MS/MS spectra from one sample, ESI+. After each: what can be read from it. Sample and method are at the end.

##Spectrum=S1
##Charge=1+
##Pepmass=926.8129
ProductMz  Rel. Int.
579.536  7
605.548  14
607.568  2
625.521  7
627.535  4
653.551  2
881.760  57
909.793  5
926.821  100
Level 3: TG 56:5 | C59H104O6 | [M+NH4]+. Sum composition; the individual chains are not resolved. Eluted at 638 s.
Fragment ions: 579.536: C37H71O4+ | 625.521: C41H69O4+ | 627.535: C41H71O4+ | 881.760: C57H101O6+ loss of C2H7N | 909.793: C59H105O6+ loss of NH3 | 926.821: C59H108NO6+ precursor

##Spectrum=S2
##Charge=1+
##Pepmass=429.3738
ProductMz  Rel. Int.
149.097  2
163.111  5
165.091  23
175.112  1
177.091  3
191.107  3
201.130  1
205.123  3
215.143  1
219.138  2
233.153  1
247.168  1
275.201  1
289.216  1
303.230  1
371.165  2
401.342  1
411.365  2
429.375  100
Composition C29H49O2+; not identified further. Likely class: Prenol lipids. Estimated probability 0.99. Eluted at 693 s.
Fragment ions: 149.097: C10H13O+ | 163.111: C11H15O+ | 165.091: C10H13O2+ | 175.112: C12H15O+ | 177.091: C11H13O2+ | 191.107: C12H15O2+ | 205.123: C13H17O2+ | 219.138: C14H19O2+ | 401.342: C27H45O2+ loss of C2H4 | 411.365: C29H47O+ loss of H2O | 429.375: C29H49O2+ precursor

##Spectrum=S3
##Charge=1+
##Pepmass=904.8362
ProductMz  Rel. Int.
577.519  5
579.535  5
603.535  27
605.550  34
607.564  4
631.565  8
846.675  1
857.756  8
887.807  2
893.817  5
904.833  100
Level 3: TG 54:2 | C57H106O6 | [M+NH4]+. Sum composition; the individual chains are not resolved. Eluted at 648 s.
Fragment ions: 577.519: C37H69O4+ | 579.535: C37H71O4+ | 603.535: C39H71O4+ | 605.550: C39H73O4+ | 607.564: C39H75O4+ | 631.565: C41H75O4+ | 887.807: C57H107O6+ loss of NH3 | 904.833: C57H110NO6+ precursor

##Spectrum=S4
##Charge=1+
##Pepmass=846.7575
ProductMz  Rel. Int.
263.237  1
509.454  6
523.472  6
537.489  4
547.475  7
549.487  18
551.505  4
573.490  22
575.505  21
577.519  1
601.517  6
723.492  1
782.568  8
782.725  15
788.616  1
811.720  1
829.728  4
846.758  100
Composition C53H100NO6+; not identified further. Likely class: Glycerolipids. Estimated probability 1.00. Eluted at 608 s.
Fragment ions: 523.472: C33H63O4+ | 537.489: C34H65O4+ | 547.475: C35H63O4+ | 549.487: C35H65O4+ | 551.505: C35H67O4+ | 573.490: C37H65O4+ | 575.505: C37H67O4+ | 577.519: C37H69O4+ | 782.725: C48H96NO6+ loss of C5H4 | 829.728: C53H97O6+ loss of NH3 | 846.758: C53H100NO6+ precursor

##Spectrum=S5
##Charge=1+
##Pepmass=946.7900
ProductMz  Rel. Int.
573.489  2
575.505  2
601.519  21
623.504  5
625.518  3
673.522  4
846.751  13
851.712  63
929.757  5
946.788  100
Composition C61H104NO6+; not identified further. Likely class: Glycerolipids. Estimated probability 0.93. Eluted at 609 s.
Fragment ions: 601.519: C39H69O4+ | 623.504: C41H67O4+ | 625.518: C41H69O4+ | 673.522: C45H69O4+ | 846.751: C60H96NO+ | 851.712: C55H95O6+ loss of C6H9N | 929.757: C61H101O6+ loss of NH3 | 946.788: C61H104NO6+ precursor

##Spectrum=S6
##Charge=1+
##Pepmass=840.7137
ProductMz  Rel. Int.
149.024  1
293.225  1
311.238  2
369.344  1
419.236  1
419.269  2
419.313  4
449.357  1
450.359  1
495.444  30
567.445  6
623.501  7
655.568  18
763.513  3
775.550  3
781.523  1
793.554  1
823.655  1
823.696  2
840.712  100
Composition C53H94NO6+; not identified further. Likely class: Glycerolipids. Estimated probability 0.98. Eluted at 584 s.
Fragment ions: 149.024: C8H5O3+ | 311.238: C22H31O+ | 450.359: C27H48NO4+ | 567.445: C37H59O4+ | 655.568: C43H75O4+ | 840.712: C53H94NO6+ precursor

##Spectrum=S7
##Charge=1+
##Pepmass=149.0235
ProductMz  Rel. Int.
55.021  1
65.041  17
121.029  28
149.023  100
Composition C8H5O3+; not identified further. Estimated probability 1.00. Eluted at 999 s.
Fragment ions: 121.029: C7H5O2+ loss of CO | 149.023: C8H5O3+ precursor

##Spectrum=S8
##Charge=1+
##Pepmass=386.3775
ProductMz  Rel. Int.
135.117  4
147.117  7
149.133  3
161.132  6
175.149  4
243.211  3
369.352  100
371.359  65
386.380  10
Composition C27H48N+; not identified further. Likely class: Steroids and steroid derivatives. Estimated probability 1.00. Eluted at 666 s.
Fragment ions: 135.117: C10H15+ | 147.117: C11H15+ | 161.132: C12H17+ | 369.352: C27H45+ loss of NH3 | 386.380: C27H48N+ precursor

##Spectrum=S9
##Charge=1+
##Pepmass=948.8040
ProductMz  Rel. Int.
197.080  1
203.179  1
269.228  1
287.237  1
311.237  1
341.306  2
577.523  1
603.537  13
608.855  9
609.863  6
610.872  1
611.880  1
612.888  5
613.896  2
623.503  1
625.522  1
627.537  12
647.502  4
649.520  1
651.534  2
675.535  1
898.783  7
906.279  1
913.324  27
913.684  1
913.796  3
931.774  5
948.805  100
Lipid: TG 58:8 (C61H102O6, [M+NH4]+). Eluted at 619 s.
Fragment ions: 203.179: C15H23+ | 341.306: C21H41O3+ | 603.537: C39H71O4+ | 627.537: C41H71O4+ | 647.502: C43H67O4+ | 649.520: C43H69O4+ | 651.534: C43H71O4+ | 931.774: C61H103O6+ loss of NH3 | 948.805: C61H106NO6+ precursor

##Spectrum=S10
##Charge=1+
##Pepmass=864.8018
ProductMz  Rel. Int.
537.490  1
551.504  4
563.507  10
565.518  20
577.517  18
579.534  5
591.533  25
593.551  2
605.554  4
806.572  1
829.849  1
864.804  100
Lipid: TG 51:1 (C54H102O6, [M+NH4]+). Only the total of carbons and double bonds is known. Eluted at 639 s.
Fragment ions: 551.504: C35H67O4+ | 563.507: C36H67O4+ | 565.518: C36H69O4+ | 579.534: C37H71O4+ | 591.533: C38H71O4+ | 593.551: C38H73O4+ | 605.554: C39H73O4+ | 864.804: C54H106NO6+ precursor

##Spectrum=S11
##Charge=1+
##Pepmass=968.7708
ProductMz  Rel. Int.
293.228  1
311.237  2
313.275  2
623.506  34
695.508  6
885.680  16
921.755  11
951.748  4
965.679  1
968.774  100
Composition C63H102NO6+; not identified further. Likely class: Glycerolipids. Estimated probability 0.99. Eluted at 597 s.
Fragment ions: 311.237: C22H31O+ | 313.275: C19H37O3+ | 623.506: C41H67O4+ | 695.508: C47H67O4+ | 921.755: C62H99NO4+• | 951.748: C63H99O6+ loss of NH3 | 968.774: C63H102NO6+ precursor

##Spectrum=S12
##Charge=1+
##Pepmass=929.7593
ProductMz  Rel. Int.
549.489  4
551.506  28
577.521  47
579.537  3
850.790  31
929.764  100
Tentative composition C59H102NaO6+. Eluted at 632 s.
Fragment ions: 551.506: C35H67O4+ | 577.521: C37H69O4+ | 579.537: C37H71O4+ | 929.764: C59H102NaO6+ precursor

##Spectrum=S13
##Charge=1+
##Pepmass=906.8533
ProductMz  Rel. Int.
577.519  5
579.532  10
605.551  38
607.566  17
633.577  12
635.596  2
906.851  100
Level 3: TG 54:1 | C57H108O6 | [M+NH4]+. Sum composition; the individual chains are not resolved. Eluted at 662 s.
Fragment ions: 577.519: C37H69O4+ | 605.551: C39H73O4+ | 607.566: C39H75O4+ | 635.596: C41H79O4+ | 906.851: C57H112NO6+ precursor

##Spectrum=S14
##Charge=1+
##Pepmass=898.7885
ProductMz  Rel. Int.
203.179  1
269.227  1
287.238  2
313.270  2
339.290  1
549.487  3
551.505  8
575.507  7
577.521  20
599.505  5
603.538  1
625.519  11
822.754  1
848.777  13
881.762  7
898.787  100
Composition C57H104NO6+; not identified further. Likely class: Glycerolipids. Estimated probability 1.00. Eluted at 619 s.
Fragment ions: 203.179: C15H23+ | 269.227: C20H29+ | 287.238: C20H31O+ | 339.290: C21H39O3+ | 549.487: C35H65O4+ | 551.505: C35H67O4+ | 575.507: C37H67O4+ | 577.521: C37H69O4+ | 599.505: C39H67O4+ | 625.519: C41H69O4+ | 822.754: C51H100NO6+ loss of C6H4 | 848.777: C53H102NO6+ loss of C4H2 | 881.762: C57H101O6+ loss of NH3 | 898.787: C57H104NO6+ precursor

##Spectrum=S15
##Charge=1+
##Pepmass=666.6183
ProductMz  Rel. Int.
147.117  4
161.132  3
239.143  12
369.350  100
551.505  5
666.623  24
Lipid: CE 18:2 (C45H76O2, [M+NH4]+). Eluted at 644 s.
Fragment ions: 239.143: C17H19O+ | 666.623: C45H80NO2+ precursor

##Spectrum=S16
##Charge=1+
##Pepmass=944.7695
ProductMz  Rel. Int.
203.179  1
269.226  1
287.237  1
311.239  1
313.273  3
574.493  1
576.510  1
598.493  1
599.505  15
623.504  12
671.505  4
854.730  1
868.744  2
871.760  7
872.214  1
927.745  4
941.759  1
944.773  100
Level 3: TG 58:10 | C61H98O6 | [M+NH4]+. Only the total of carbons and double bonds is known. Eluted at 601 s.
Fragment ions: 203.179: C15H23+ | 269.226: C20H29+ | 287.237: C20H31O+ | 311.239: C22H31O+ | 313.273: C19H37O3+ | 599.505: C39H67O4+ | 623.504: C41H67O4+ | 671.505: C45H67O4+ | 868.744: C55H98NO6+ loss of C6H4 | 871.760: C59H99O4+ loss of C2H3NO2 | 927.745: C61H99O6+ loss of NH3 | 944.773: C61H102NO6+ precursor

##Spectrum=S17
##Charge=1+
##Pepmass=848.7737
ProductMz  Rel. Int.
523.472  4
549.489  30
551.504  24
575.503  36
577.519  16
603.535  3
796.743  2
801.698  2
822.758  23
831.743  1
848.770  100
Composition C53H102NO6+; not identified further. Likely class: Glycerolipids. Estimated probability 1.00. Eluted at 618 s.
Fragment ions: 523.472: C33H63O4+ | 549.489: C35H65O4+ | 551.504: C35H67O4+ | 575.503: C37H67O4+ | 577.519: C37H69O4+ | 603.535: C39H71O4+ | 796.743: C49H98NO6+ loss of C4H4 | 822.758: C51H100NO6+ loss of C2H2 | 848.770: C53H102NO6+ precursor

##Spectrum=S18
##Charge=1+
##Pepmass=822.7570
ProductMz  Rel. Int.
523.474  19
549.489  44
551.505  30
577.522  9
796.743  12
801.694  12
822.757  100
Composition C51H100NO6+; not identified further. Likely class: Glycerolipids. Estimated probability 1.00. Possibly an in-source product of S17. Eluted at 618 s.
Fragment ions: 523.474: C33H63O4+ | 549.489: C35H65O4+ | 551.505: C35H67O4+ | 577.522: C37H69O4+ | 796.743: C49H98NO6+ loss of C2H2 | 822.757: C51H100NO6+ precursor

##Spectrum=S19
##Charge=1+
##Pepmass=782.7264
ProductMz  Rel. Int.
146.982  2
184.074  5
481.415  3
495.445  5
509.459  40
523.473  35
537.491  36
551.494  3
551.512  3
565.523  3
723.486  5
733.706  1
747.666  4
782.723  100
triacylglycerol; TG 45:0; C48H92O6; [M+NH4]+. Eluted at 608 s.
Fragment ions: 509.459: C32H61O4+ | 523.473: C33H63O4+ | 537.491: C34H65O4+ | 565.523: C36H69O4+ | 782.723: C48H96NO6+ precursor

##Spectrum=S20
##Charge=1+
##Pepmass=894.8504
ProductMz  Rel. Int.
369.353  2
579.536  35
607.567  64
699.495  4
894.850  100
Level 3: TG 53:0 | C56H108O6 | [M+NH4]+. Eluted at 664 s.
Fragment ions: 579.536: C37H71O4+ | 607.567: C39H75O4+ | 894.850: C56H112NO6+ precursor

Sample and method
Organism or sample type: Mus musculus
Sample: genotype: Abca1/Abcg1 double knockout, rod specific; time: 1 year old; material: retinal tissue
Project: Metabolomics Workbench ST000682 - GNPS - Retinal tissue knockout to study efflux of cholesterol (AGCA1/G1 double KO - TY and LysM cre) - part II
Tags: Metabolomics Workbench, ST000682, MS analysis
